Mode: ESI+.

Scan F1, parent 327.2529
strong [> 25 %]: 81.070 [C6H9+]; 93.070 [C7H9+]; 95.086 [C7H11+]; 107.085 [C8H11+]; 109.101 [C8H13+]; 121.101 [C9H13+]; 165.127 [C11H17O+ loss of C8H18O3]; 277.216 [C18H29O2+ loss of CH6O2]; 295.226 [C18H31O3+ loss of CH4O]; 309.242 [C19H33O3+ loss of H2O].
Which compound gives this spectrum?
Level 3: related to the [M+H]+ ion of methyl (2E,6E,10R)-10,11-dihydroxy-3,7,11-trimethyldodeca-2,6-dienoate, COC(=O)C=C(C)CCC=C(C)CCC(O)C(C)(C)O, with +C3H6 (+42.0470 Da). That gives C19H34O4 ([M+H]+). The scaffold is a hypothesis. RT = 5.3 min

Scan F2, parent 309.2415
strong [> 25 %]: 81.070 [C6H9+]; 93.070 [C7H9+]; 95.086 [C7H11+]; 107.085 [C8H11+]; 109.101 [C8H13+]; 277.216 [C18H29O2+ loss of CH4O]; 309.242 [precursor]. weak [≤ 25 %]: 79.054 [C6H7+]; 121.101 [C9H13+ loss of C10H20O3]; 161.132 [C12H17+ loss of C7H16O3].
What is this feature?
The ion is C19H33O3+. Likely class: Fatty Acyls. Confidence 1.00. RT = 5.3 min

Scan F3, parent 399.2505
strong [> 25 %]: 83.086 [C6H11+]; 101.096 [C6H13O+ from *CCOCCCC]; 199.073 [C6H16O5P+]; 299.162 [C12H28O6P+ from *OP(=O)(OCCOCCCC)OCCOCCCC]. weak [≤ 25 %]: 98.984 [H4O4P+]; 125.000 [C2H6O4P+]; 143.011 [C2H8O5P+]; 240.174; 399.251 [precursor].
Annotation?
[M+H]+, C18H39O7P, C(COP(=O)(OCCOCCCC)OCCOCCCC)OCCCC, Tri(butoxyethyl)phosphate [level 2]. Compound class: Organic phosphoric acids and derivatives. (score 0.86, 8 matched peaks). RT = 5.3 min

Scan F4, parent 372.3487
strong [> 25 %]: 116.107 [C6H14NO+]; 282.279 [C18H36NO+ loss of C4H10O2]; 300.289 [C18H38NO2+ loss of C4H8O]; 372.347 [precursor]. weak [≤ 25 %]: 81.070 [C6H9+]; 83.086 [C6H11+]; 95.086 [C7H11+]; 252.268 [C17H34N+ loss of C5H12O3]; 264.268; 270.279 [C17H36NO+ loss of C5H10O2].
What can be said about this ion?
Likely formula C22H45NO3 ([M+H]+, ion C22H46NO3+). Confidence 0.96. RT = 5.3 min

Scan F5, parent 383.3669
strong [> 25 %]: 81.070 [C6H9+]; 95.086 [C7H11+]; 109.101 [C8H13+]; 135.117 [C10H15+]; 147.117 [C11H15+]; 149.133 [C11H17+]; 161.133 [C12H17+]; 383.367 [precursor]. weak [≤ 25 %]: 133.101 [C10H13+]; 175.148 [C13H19+].
Best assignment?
The ion is C28H47+. Likely class: Steroids and steroid derivatives. Confidence 1.00. RT = 5.3 min.
Structure candidates, most likely first: Campesterol, CC(C)C(C)CCC(C)C1CCC2C3CC=C4CC(O)CCC4(C)C3CCC12C as [M+H-H2O]+: 26%; 6alpha-hydroxycampestanol, CC(C)C(C)CCC(C)C1CCC2C3CC(O)C4CC(O)CCC4(C)C3CCC12C as [M+H-2H2O]+: 4%; something else: 70%

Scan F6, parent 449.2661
strong [> 25 %]: 113.000 [CH6O4P+]; 169.026 [C4H10O5P+]; 337.273 [C21H37O3+ loss of CH5O4P]. weak [≤ 25 %]: 81.070 [C6H9+]; 83.086 [C6H11+]; 93.070 [C7H9+]; 95.086 [C7H11+]; 97.101 [C7H13+]; 109.101 [C8H13+]; 263.237 [C18H31O+ loss of C4H11O6P].
Identity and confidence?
Likely formula C22H41O7P ([M+H]+, ion C22H42O7P+). Confidence 0.97. RT = 5.3 min.
Structure candidates for C22H41O7P [M+H]+, most likely first: CCCCCC=CCC=CCCCCCCCC(=O)OCC(O)COP(=O)(O)OC: 44%; CCCCCC=CCC=CCCCCCCCC(=O)OC(CO)COP(=O)(O)OC (in silico): 5%; something else: 51%

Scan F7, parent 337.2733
strong [> 25 %]: 81.070 [C6H9+]; 95.086 [C7H11+]; 337.273 [precursor]. weak [≤ 25 %]: 79.054 [C6H7+]; 83.086 [C6H11+]; 93.070 [C7H9+]; 97.101 [C7H13+]; 109.101 [C8H13+]; 121.101 [C9H13+]; 123.117 [C9H15+].
Identity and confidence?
The ion is C21H37O3+. Confidence 1.00. RT = 5.3 min

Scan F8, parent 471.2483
strong [> 25 %]: 134.982 [CH5NaO4P+]; 337.273 [C21H37O3+ loss of CH4NaO4P]; 471.248 [precursor]. weak [≤ 25 %]: 81.070 [C6H9+]; 83.086 [C6H11+]; 93.070 [C7H9+]; 95.086 [C7H11+]; 97.101; 109.101 [C8H13+]; 359.256 [C21H36NaO3+ loss of CH5O4P].
What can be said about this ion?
Likely formula C22H41O7P ([M+Na]+, ion C22H41NaO7P+). Likely class: Glycerophospholipids. Confidence 0.94. RT = 5.3 min.
Structure candidates for C22H41O7P [M+Na]+, most likely first: CCCCCC=CCC=CCCCCCCCC(=O)OCC(O)COP(=O)(O)OC: 43%; CCCCCC=CCC=CCCCCCCCC(=O)OC(CO)COP(=O)(O)OC (in silico): 6%; something else: 51%

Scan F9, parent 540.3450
strong [> 25 %]: 130.050 [C5H8NO3+]; 147.076 [C5H11N2O3+]. weak [≤ 25 %]: 84.044 [C4H6NO+]; 86.097 [C5H12N+]; 101.071 [C4H9N2O+]; 104.053 [C4H10NS+].
What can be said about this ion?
The ion is C28H50N3O5S+. Likely class: Carboxylic acids and derivatives. Confidence 0.91. RT = 5.3 min

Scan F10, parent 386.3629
strong [> 25 %]: 130.123 [C7H16NO+]; 282.279 [C18H36NO+ loss of C5H12O2]; 300.289 [C18H38NO2+ loss of C5H10O]; 386.363 [precursor]. weak [≤ 25 %]: 81.070 [C6H9+]; 95.085 [C7H11+]; 252.268 [C17H34N+ loss of C6H14O3]; 264.268; 270.279 [C17H36NO+ loss of C6H12O2]; 368.353 [C23H46NO2+ loss of H2O].
Identity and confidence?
Likely formula C23H47NO3 ([M+H]+, ion C23H48NO3+). Confidence 0.75. RT = 5.4 min

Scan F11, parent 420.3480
strong [> 25 %]: 105.070 [C8H9+]; 164.107 [C10H14NO+]; 282.279 [C18H36NO+ loss of C8H10O2]; 300.289 [C18H38NO2+ loss of C8H8O]; 420.347 [precursor]. weak [≤ 25 %]: 81.070 [C6H9+]; 95.085 [C7H11+]; 184.073; 198.092; 264.269 [C18H34N+ loss of C8H12O3].
Annotation?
Ion C26H46NO3+; neutral C26H45NO3, RDBE 5; structure open. RT = 5.4 min

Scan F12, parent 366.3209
strong [> 25 %]: 89.060; 133.086; 195.123 [C8H19O5+ loss of C11H25N]; 307.261; 349.295 [C19H41O5+ loss of NH3]. weak [≤ 25 %]: 95.086 [C7H11+]; 109.101 [C8H13+]; 208.133; 254.139; 303.232.
What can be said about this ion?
Likely formula C19H40O5 ([M+NH4]+, ion C19H44NO5+). Likely class: Organooxygen compounds. Confidence 0.94. RT = 5.4 min.
Structure candidates for C19H40O5 [M+NH4]+, most likely first: 2-[2-[2-(2-undecoxyethoxy)ethoxy]ethoxy]ethanol, CCCCCCCCCCCOCCOCCOCCOCCO: 49%; something else: 51%

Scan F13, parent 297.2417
strong [> 25 %]: 81.070 [C6H9+]; 95.085 [C7H11+]; 97.101 [C7H13+]; 107.086 [C8H11+ loss of C10H22O3]; 109.101 [C8H13+ loss of C10H20O3]; 125.096 [C8H13O+ loss of C10H20O2]; 135.117 [C10H15+ loss of C8H18O3]; 261.221 [C18H29O+ loss of 2 H2O]; 279.231 [C18H31O2+ loss of H2O]. weak [≤ 25 %]: 83.086 [C6H11+].
Which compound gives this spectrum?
The ion is C18H33O3+. Confidence 1.00. RT = 5.4 min

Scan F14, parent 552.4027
strong [> 25 %]: 86.097 [C5H12N+]; 132.102 [C6H14NO2+]; 219.134 [C9H19N2O4+]. weak [≤ 25 %]: 143.118 [C7H15N2O+]; 173.129 [C8H17N2O2+]; 177.087 [C6H13N2O4+]; 189.123 [C8H17N2O3+]; 203.140 [C9H19N2O3+]; 348.324 [C23H42NO+]; 534.392 [C30H52N3O5+ loss of H2O].
What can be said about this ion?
Likely formula C30H53N3O6 ([M+H]+, ion C30H54N3O6+). Confidence 0.96. RT = 5.4 min

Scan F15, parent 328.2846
strong [> 25 %]: 81.070 [C6H9+]; 95.086 [C7H11+]; 121.101 [C9H13+]; 135.117 [C10H15+ loss of C9H23NO3]; 265.252 [C18H33O+ loss of CH5NO2]; 282.279 [C18H36NO+ loss of CH2O2]; 292.263 [C19H34NO+ loss of 2 H2O]; 293.247 [C19H33O2+ loss of H2O + NH3]; 310.275 [C19H36NO2+ loss of H2O]; 328.284 [precursor].
What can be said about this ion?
Likely formula C19H37NO3 ([M+H]+, ion C19H38NO3+). Confidence 0.82. RT = 5.4 min

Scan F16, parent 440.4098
strong [> 25 %]: 283.263 [C18H35O2+ loss of C9H19NO]; 340.321 [C21H42NO2+ loss of C6H12O]; 440.410 [precursor]. weak [≤ 25 %]: 81.070; 84.081 [C5H10N+]; 85.065 [C5H9O+]; 102.091 [C5H12NO+]; 123.117 [C9H15+]; 300.289 [C18H38NO2+ loss of C9H16O].
Which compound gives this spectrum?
Likely formula C27H53NO3 ([M+H]+, ion C27H54NO3+). Likely class: Fatty Acyls. Confidence 0.98. RT = 5.4 min.
Structure candidates for C27H53NO3 [M+H]+, most likely first: CCCCCCCCCCCCCCCC(=O)OCCN1C(C)(C)CC(O)CC1(C)C (in silico): 20%; something else: 80%

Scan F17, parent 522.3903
strong [> 25 %]: 86.097 [C5H12N+]; 132.102 [C6H14NO2+]; 144.066 [C6H10NO3+]; 161.092 [C6H13N2O3+]; 189.123 [C8H17N2O3+]; 203.139 [C9H19N2O3+]; 320.258 [C20H34NO2+]. weak [≤ 25 %]: 84.044 [C4H6NO+]; 143.118 [C7H15N2O+]; 292.263 [C19H34NO+].
Best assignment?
Likely formula C29H51N3O5 ([M+H]+, ion C29H52N3O5+). Confidence 0.99. RT = 5.4 min

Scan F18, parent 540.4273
strong [> 25 %]: 123.117 [C9H15+]; 283.263 [C18H35O2+]; 340.321 [C21H42NO2+]; 540.426 [precursor]. weak [≤ 25 %]: 81.070 [C6H9+]; 84.081 [C5H10N+]; 95.086 [C7H11+]; 102.091 [C5H12NO+]; 279.231 [C18H31O2+]; 366.336 [C23H44NO2+ loss of C8H14O4].
Which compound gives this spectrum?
Likely formula C31H57NO6 ([M+H]+, ion C31H58NO6+). Likely class: Fatty Acyls. Confidence 0.96. RT = 5.5 min.
Structure candidates for C31H57NO6 [M+H]+, most likely first: CCCCCCCCCCCCCCCC(=O)OCCN1C(C)(C)CC(OC(=O)CCC(=O)O)CC1(C)C (in silico): 23%; something else: 77%

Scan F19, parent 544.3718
strong [> 25 %]: 431.289; 544.372 [precursor]. weak [≤ 25 %]: 89.060; 120.081 [C8H10N+]; 121.084; 130.050 [C5H8NO3+]; 147.077 [C5H11N2O3+]; 235.153; 312.179; 313.182.
Best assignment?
Likely formula C29H51N3O5 ([M+Na]+, ion C29H51N3NaO5+). Confidence 0.96. RT = 5.5 min

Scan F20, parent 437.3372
strong [> 25 %]: 334.310 [C22H40NO+ loss of C3H5NO3]. weak [≤ 25 %]: 81.070 [C6H9+]; 83.086 [C6H11+]; 95.086 [C7H11+]; 98.984; 121.101 [C9H13+]; 155.010; 265.252 [C18H33O+ loss of C7H12N2O3]; 339.289 [C21H39O3+ loss of C4H6N2O]; 362.306 [C23H40NO2+ loss of C2H5NO2].
Annotation?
Likely formula C25H44N2O4 ([M+H]+, ion C25H45N2O4+). Likely class: Carboxylic acids and derivatives. Confidence 0.96. RT = 5.5 min.
Structure candidates for C25H44N2O4 [M+H]+, most likely first: CCCCCC=CCC=CCCCCCCCC(=O)NC(C(=O)NCC(=O)O)C(C)C (in silico): 15%; something else: 85%

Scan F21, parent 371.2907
strong [> 25 %]: 136.112 [C9H14N+]; 155.107 [C9H15O2+]; 164.107 [C10H14NO+]; 182.118 [C10H16NO2+ loss of C10H23NO2]; 200.128 [C10H18NO3+ loss of C10H21NO]. weak [≤ 25 %]: 109.101 [C8H13+]; 121.101 [C9H13+]; 137.096 [C9H13O+]; 242.139 [C12H20NO4+ loss of C8H19N]; 312.253 [C18H34NO3+ loss of C2H5NO].
Identity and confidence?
The ion is C20H39N2O4+. Likely class: Fatty Acyls. Confidence 1.00. RT = 5.5 min

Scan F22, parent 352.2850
strong [> 25 %]: 90.055 [C3H8NO2+]. weak [≤ 25 %]: 81.070 [C6H9+]; 83.086 [C6H11+]; 95.086 [C7H11+]; 97.101 [C7H13+]; 109.101 [C8H13+]; 121.101 [C9H13+]; 133.102 [C10H13+]; 245.226 [C18H29+ loss of C3H9NO3]; 352.285 [precursor].
What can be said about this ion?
C21H37NO3, seen as [M+H]+: FA 18:2 amide of alanine. Double-bond position and branching are not determined. Compound class: N-acyl amide. RT = 5.5 min

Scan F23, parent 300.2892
strong [> 25 %]: 282.279 [C18H36NO+ loss of H2O]; 283.263 [C18H35O2+ loss of NH3]; 300.289 [precursor]. weak [≤ 25 %]: 81.070 [C6H9+]; 83.086 [C6H11+]; 85.101 [C6H13+]; 95.086 [C7H11+]; 97.101 [C7H13+]; 109.101 [C8H13+ loss of C10H25NO2]; 123.117 [C9H15+ loss of C9H23NO2].
Which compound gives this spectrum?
The ion is C18H38NO2+. Likely class: Organonitrogen compounds. Confidence 1.00. RT = 5.5 min

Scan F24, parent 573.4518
strong [> 25 %]: 79.055; 81.070 [C6H9+]; 93.070 [C7H9+]; 95.086 [C7H11+]; 107.085 [C8H11+]; 109.101 [C8H13+]; 161.133 [C12H17+]; 261.221 [C18H29O+]; 277.216 [C18H29O2+]; 555.443 [C36H59O4+ loss of H2O].
Best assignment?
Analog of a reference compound (CC(=O)OC(C)(C)C1CCC(C)(C2CCC3(C)C2CCC2C4(C)CCC(O)C(C)(C)C4CCC23C)O1); mass difference +70.0419, +C4H6O. Ion C36H61O5+, neutral C36H60O5. The formula is firmer than the structure. RT = 5.5 min

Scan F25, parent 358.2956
strong [> 25 %]: 277.216 [C18H29O2+ loss of C2H11NO2]; 309.242 [C19H33O3+ loss of CH7NO]. weak [≤ 25 %]: 81.070 [C6H9+]; 93.070 [C7H9+]; 95.086 [C7H11+]; 109.101 [C8H13+]; 121.101 [C9H13+]; 135.117 [C10H15+]; 137.096 [C9H13O+]; 139.112 [C9H15O+].
Annotation?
The ion is C20H40NO4+. Confidence 0.96. RT = 5.6 min

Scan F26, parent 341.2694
strong [> 25 %]: 81.070 [C6H9+]; 93.070 [C7H9+]; 95.086 [C7H11+]; 277.216 [C18H29O2+ loss of C2H8O2]; 309.242 [C19H33O3+ loss of CH4O]. weak [≤ 25 %]: 107.086 [C8H11+]; 109.101 [C8H13+]; 121.101 [C9H13+]; 139.112 [C9H15O+]; 165.128 [C11H17O+ loss of C9H20O3].
Identity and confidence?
Likely formula C20H36O4 ([M+H]+, ion C20H37O4+). Confidence 0.98. RT = 5.6 min

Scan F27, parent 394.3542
strong [> 25 %]: 89.060; 133.086; 195.123 [C8H19O5+ loss of C13H29N]; 377.326 [C21H45O5+ loss of NH3]. weak [≤ 25 %]: 85.101 [C6H13+]; 86.097; 107.070 [C4H11O3+]; 132.102; 151.097 [C6H15O4+]; 177.112.
What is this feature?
Likely formula C21H44O5 ([M+NH4]+, ion C21H48NO5+). Likely class: Organooxygen compounds. Confidence 0.95. RT = 5.6 min.
Structure candidates for C21H44O5 [M+NH4]+, most likely first: 2-[2-[2-(2-tridecoxyethoxy)ethoxy]ethoxy]ethanol, CCCCCCCCCCCCCOCCOCCOCCOCCO: 13%; 2-[2-[2-(2-tridecan-7-yloxyethoxy)ethoxy]ethoxy]ethanol, CCCCCCC(CCCCCC)OCCOCCOCCOCCO: 6%; CCCCCCCCCCCC(C)OCCOCCOCCOCCO (in silico): 4%; something else: 77%

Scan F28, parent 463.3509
strong [> 25 %]: 463.352 [precursor]. weak [≤ 25 %]: 112.037 [C3H7NNaO2+]; 225.121 [C9H18N2NaO3+]; 299.234; 300.238; 350.268; 373.320; 392.314 [C22H43NNaO3+ loss of C3H5NO]; 417.339.
What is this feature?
Likely formula C25H48N2O4 ([M+Na]+, ion C25H48N2NaO4+). Likely class: Carboxylic acids and derivatives. Confidence 0.99. RT = 5.7 min.
Structure candidates for C25H48N2O4 [M+Na]+, most likely first: CCCCCCCCCCCCCCCC(=O)NC(C(=O)NC(C)C(=O)O)C(C)CC (in silico): 7%; CCCCCCCCCCCCCCCC(=O)NC(CC(C)C)C(=O)NC(C)C(=O)O (in silico): 6%; something else: 87%

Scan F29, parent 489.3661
strong [> 25 %]: 489.364 [precursor]. weak [≤ 25 %]: 112.037 [C3H7NNaO2+]; 121.101 [C9H13+]; 303.076; 359.141; 376.281 [C21H39NNaO3+ loss of C6H11NO]; 400.318 [C24H43NNaO2+ loss of C3H7NO2]; 418.329 [C24H45NNaO3+ loss of C3H5NO]; 457.374.
What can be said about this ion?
Likely formula C27H50N2O4 ([M+Na]+, ion C27H50N2NaO4+). Likely class: Carboxylic acids and derivatives. Confidence 0.99. RT = 5.7 min.
Structure candidates for C27H50N2O4 [M+Na]+, most likely first: CCCCCCCCC=CCCCCCCCC(=O)NC(C(=O)NC(C)C(=O)O)C(C)CC (in silico): 8%; something else: 92%

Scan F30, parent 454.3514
strong [> 25 %]: 135.117 [C10H15+]; 177.164 [C13H21+]; 259.242 [C19H31+ loss of C7H17NO5]. weak [≤ 25 %]: 95.085 [C7H11+]; 109.101 [C8H13+]; 125.132 [C9H17+]; 133.086; 163.148 [C12H19+]; 189.164 [C14H21+]; 331.263.
Identity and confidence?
Likely formula C26H44O5 ([M+NH4]+, ion C26H48NO5+). Likely class: Prenol lipids. Confidence 0.96. RT = 5.7 min.
Structure candidates for C26H44O5 [M+NH4]+, most likely first: CC(C)C1=CC2CCC3C(C)(C(=O)OCCOCCOCCO)CCCC3(C)C2CC1 (in silico): 12%; something else: 88%

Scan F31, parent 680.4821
strong [> 25 %]: 383.140 [C22H24O4P+]; 439.204 [C26H32O4P+]; 495.266 [C30H40O4P+ loss of C12H27N]; 551.328 [C34H48O4P+ loss of C8H19N]; 607.392 [C38H56O4P+ loss of C4H11N]; 663.453 [C42H64O4P+ loss of NH3]. weak [≤ 25 %]: 107.086 [C8H11+]; 277.218; 327.077 [C18H16O4P+]; 680.479 [precursor].
What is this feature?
Tris(2,4-di-tert-butylphenyl)phosphate, CC(C)(C)c1ccc(OP(=O)(Oc2ccc(C(C)(C)C)cc2C(C)(C)C)Oc2ccc(C(C)(C)C)cc2C(C)(C)C)c(C(C)(C)C)c1 or a close isomer (C42H63O4P, [M+NH4]+). Likely class: Organic phosphoric acids and derivatives. Confidence 0.91. RT = 5.7 min.
Structure candidates for C42H63O4P [M+NH4]+, most likely first: Tris(2,4-di-tert-butylphenyl)phosphate, CC(C)(C)c1ccc(OP(=O)(Oc2ccc(C(C)(C)C)cc2C(C)(C)C)Oc2ccc(C(C)(C)C)cc2C(C)(C)C)c(C(C)(C)C)c1: 43%; something else: 57%

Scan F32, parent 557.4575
strong [> 25 %]: 81.070 [C6H9+]; 93.070 [C7H9+]; 95.086 [C7H11+]; 109.101 [C8H13+]; 123.117 [C9H15+]; 279.232 [C18H31O2+]. weak [≤ 25 %]: 79.054 [C6H7+]; 107.086 [C8H11+]; 121.101 [C9H13+]; 135.117 [C10H15+].
Best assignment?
The ion is C36H61O4+. Confidence 1.00. RT = 5.8 min

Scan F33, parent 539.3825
strong [> 25 %]: 539.384 [precursor]. weak [≤ 25 %]: 188.068 [C9H11NNaO2+]; 226.022; 236.128 [C13H18NO3+]; 237.132; 254.139 [C13H20NO4+]; 255.141; 284.268; 392.312 [C22H43NNaO3+ loss of C9H9NO]; 426.298.
Identity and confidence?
Likely formula C31H52N2O4 ([M+Na]+, ion C31H52N2NaO4+). Likely class: Carboxylic acids and derivatives. Confidence 0.99. RT = 5.8 min

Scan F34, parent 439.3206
strong [> 25 %]: 165.091 [C10H13O2+]. weak [≤ 25 %]: 81.070 [C6H9+]; 93.070 [C7H9+]; 95.086 [C7H11+]; 107.086 [C8H11+]; 109.101 [C8H13+]; 121.101 [C9H13+]; 135.117 [C10H15+]; 205.122 [C13H17O2+]; 231.138 [C15H19O2+].
What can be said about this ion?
The ion is C29H43O3+. Confidence 1.00. RT = 5.8 min

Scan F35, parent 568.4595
strong [> 25 %]: 102.091 [C5H12NO+]; 123.117 [C9H15+]; 311.294 [C20H39O2+]; 368.353 [C23H46NO2+]; 568.458 [precursor]. weak [≤ 25 %]: 81.070 [C6H9+]; 84.081 [C5H10N+]; 200.128 [C10H18NO3+]; 294.207 [C17H28NO3+]; 438.286.
Identity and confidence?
Likely formula C33H61NO6 ([M+H]+, ion C33H62NO6+). Likely class: Fatty Acyls. Confidence 0.96. RT = 5.9 min.
Structure candidates for C33H61NO6 [M+H]+, most likely first: CCCCCCCCCCCCCCCCCC(=O)OCCN1C(C)(C)CC(OC(=O)CCC(=O)O)CC1(C)C (in silico): 22%; something else: 78%

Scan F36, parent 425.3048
strong [> 25 %]: 81.070 [C6H9+]; 95.086 [C7H11+]; 109.101 [C8H13+]; 167.070 [C9H11O3+]. weak [≤ 25 %]: 107.085 [C8H11+]; 121.101 [C9H13+]; 123.117 [C9H15+]; 135.117 [C10H15+]; 137.133 [C10H17+]; 149.133 [C11H17+].
Which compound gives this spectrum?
The ion is C28H41O3+. Likely class: Prenol lipids. Confidence 1.00. RT = 6.0 min.
Structure candidates for C28H40O3 [M+H]+, most likely first: COC1=CC(=O)C(C)=C(CC=C(C)CCC=C(C)CCC=C(C)CCC=C(C)C)C1=O: 26%; something else: 74%

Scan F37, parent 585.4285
strong [> 25 %]: 81.070; 93.070 [C7H9+]; 105.070 [C8H9+]; 107.086 [C8H11+]; 119.086 [C9H11+]; 121.101 [C9H13+]; 133.101 [C10H13+]; 145.102 [C11H13+]; 157.101 [C12H13+]; 167.107.
Best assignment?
[M+H]+ of C40H56O3. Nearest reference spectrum Antheraxanthin, CC(C=CC=C(C)C=CC1=C(C)CC(O)CC1(C)C)=CC=CC=C(C)C=CC=C(C)C=CC12OC1(C)CC(O)CC2(C)C; the fit is partial, so an isomer is as likely. RT = 6.0 min

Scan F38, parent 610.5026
strong [> 25 %]: 81.070 [C6H9+]; 95.086 [C7H11+]; 109.101 [C8H13+]; 155.107 [C9H15O2+]; 173.117 [C9H17O3+]; 195.138 [C12H19O2+]; 277.216 [C18H29O2+]; 295.226 [C18H31O3+]; 311.294 [C20H39O2+]. weak [≤ 25 %]: 149.133 [C11H17+].
Identity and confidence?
Likely formula C36H64O6 ([M+NH4]+, ion C36H68NO6+). Likely class: Fatty Acyls. Confidence 0.97. RT = 6.0 min

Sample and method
Organism: Zea mays
Instrument: Q-Exactive
Preparation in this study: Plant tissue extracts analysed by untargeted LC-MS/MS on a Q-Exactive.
Time: time point T1
Treatment: uninoculated control
Material: seed
Study: Corn Time Laps II
